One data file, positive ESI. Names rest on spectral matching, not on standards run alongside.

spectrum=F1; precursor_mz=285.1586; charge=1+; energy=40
58.0653		0.09 C3H8N+
80.0497		0.31 C5H6N+
91.0543		0.08 C7H7+ benzyl/tropylium
92.0497		0.09 C6H6N+ loss of C11H15NO2
93.0572		0.42 C6H7N+•
94.9226		0.04
103.0539		0.22 C8H7+ loss of C9H14N2O2
107.0604		0.41 C6H7N2+ loss of C11H14O2
108.0682		0.05 C6H8N2+•
118.0647		0.05 C8H8N+ loss of C9H13NO2
132.9820		0.04
135.0913		0.33 C8H11N2+ loss of C9H10O2
137.1075		0.08 C8H13N2+ loss of C9H8O2
255.1486		0.30 C16H19N2O+ loss of CH2O
285.1596		1.00 precursor
-> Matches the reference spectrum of tropicamide. Formula C17H20N2O2, ion [M+H]+, structure C(O)C(C(=O)N(CC)Cc1ccncc1)c1ccccc1. Belongs to Benzene and substituted derivatives. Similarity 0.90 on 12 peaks. RT 8.2 min.

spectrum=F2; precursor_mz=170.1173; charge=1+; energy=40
55.0546		1.00 C4H7+ loss of C5H9NO2
57.0338		0.11 C3H5O+ loss of C6H11NO
57.0702		0.17 C4H9+ loss of C5H7NO2
60.9580		0.41
67.0543		0.17 C5H7+ loss of C4H9NO2
69.0337		0.08 C4H5O+ loss of C5H11NO
69.0702		0.13 C5H9+ loss of C4H7NO2
72.0443		0.35 C3H6NO+ loss of C6H10O
79.0543		0.37 C6H7+ loss of C3H9NO2
81.0699		0.17 C6H9+ loss of C3H7NO2
83.0858		0.67 C6H11+ loss of C3H5NO2
86.0966		0.11 C5H12N+ loss of C4H4O2
88.9527		0.86
89.0550		0.09
93.0701		0.19 C7H9+ loss of C2H7NO2
97.0077		0.34
97.1011		0.53 C7H13+ loss of C2H3NO2
97.8557		0.07
100.1122		0.10 C6H14N+ loss of C3H2O2
106.9751		0.13
107.0856		0.64 C8H11+ loss of CH5NO2
124.1124		0.32 C8H14N+ loss of CH2O2
125.0964		0.38 C8H13O+ loss of CH3NO
135.0799		0.09 C9H11O+ loss of H2O + NH3
146.9813		0.12
-> Composition C9H16NO2+; not identified further. RT 8.2 min.
Structure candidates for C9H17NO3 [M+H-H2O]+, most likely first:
9-amino-9-oxononanoic acid, NC(=O)CCCCCCCC(=O)O 0.11
other 0.89

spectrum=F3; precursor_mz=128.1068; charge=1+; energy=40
55.0546		0.05 C4H7+ loss of C3H7NO
69.0701		0.05 C5H9+ loss of C2H5NO
86.0964		1.00 C5H12N+ loss of C2H2O
-> Composition C7H14NO+; not identified further. RT 8.3 min.

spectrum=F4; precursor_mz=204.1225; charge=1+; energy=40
69.0699		0.06 C5H9+ loss of C4H9NO4
84.9597		0.10
86.0966		1.00 C5H12N+ loss of C4H6O4
104.0497		0.24 C7H6N+ loss of C2H12O4
136.8619		0.07
158.1165		0.43 C8H16NO2+ loss of CH2O2
183.1318		0.06
-> Composition C9H18NO4+; not identified further. Class: Carboxylic acids and derivatives. RT 8.3 min.

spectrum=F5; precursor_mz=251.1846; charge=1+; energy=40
57.0338		0.08 C3H5O+ loss of C9H22O4
59.0494		1.00 C3H7O+ loss of C9H20O4
188.1515		0.03
193.0428		0.04
197.9557		0.04
232.7887		0.04
-> Composition C12H27O5+; not identified further. RT 8.4 min.
Structure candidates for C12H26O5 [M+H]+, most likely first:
Tetrapropylene glycol, CC(O)COC(C)COC(C)COC(C)CO 0.16
CC(O)COC(C)COCC(C)OCC(C)O 0.06
CCC(O)OC(C)COCC(C)OC(O)CC 0.03
other 0.75

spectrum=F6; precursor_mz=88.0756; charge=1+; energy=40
52.9874		0.02
56.9652		0.13
60.0448		0.05 C2H6NO+ loss of C2H4
62.0192		0.02
63.0769		0.02
70.0653		0.37 C4H8N+ loss of H2O
71.0131		0.02
71.0494		0.02 C4H7O+ loss of NH3
72.0808		0.02
88.0757		1.00 precursor
-> C4H10NO+; most likely C4H9NO as [M+H]+. No structure assigned. RT 8.4 min.

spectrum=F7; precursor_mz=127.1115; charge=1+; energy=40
55.0546		0.06 C4H7+ loss of C4H8O
57.0702		0.19 C4H9+ loss of C4H6O
67.0544		0.82 C5H7+ loss of C3H8O
69.0700		0.57 C5H9+ loss of C3H6O
79.0542		0.04
81.0700		0.27 C6H9+ loss of C2H6O
84.9598		0.09
109.1013		1.00 C8H13+ loss of H2O
110.1045		0.06
-> C8H15O+; most likely C8H14O as [M+H]+. No structure assigned. RT 8.5 min.

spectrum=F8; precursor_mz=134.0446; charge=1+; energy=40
52.0152		0.05
74.0236		1.00 C2H4NO2+ loss of C2H4O2
88.0392		0.43 C3H6NO2+ loss of CH2O2
99.0060		0.19
-> Composition C4H8NO4+; not identified further. Class: Carboxylic acids and derivatives. RT 8.6 min.
Structure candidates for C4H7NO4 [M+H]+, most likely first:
Aspartic acid, NC(CC(=O)O)C(=O)O 0.14
other 0.86

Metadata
Sample origin: Canis lupus familiaris
Instrument: Thermo Q Exactive Orbitrap
Material: serum
Sample: chromatography: Reversed phase; ACE Excel 2 C18-PFP (100 x 2.1mm, 2um)
Title: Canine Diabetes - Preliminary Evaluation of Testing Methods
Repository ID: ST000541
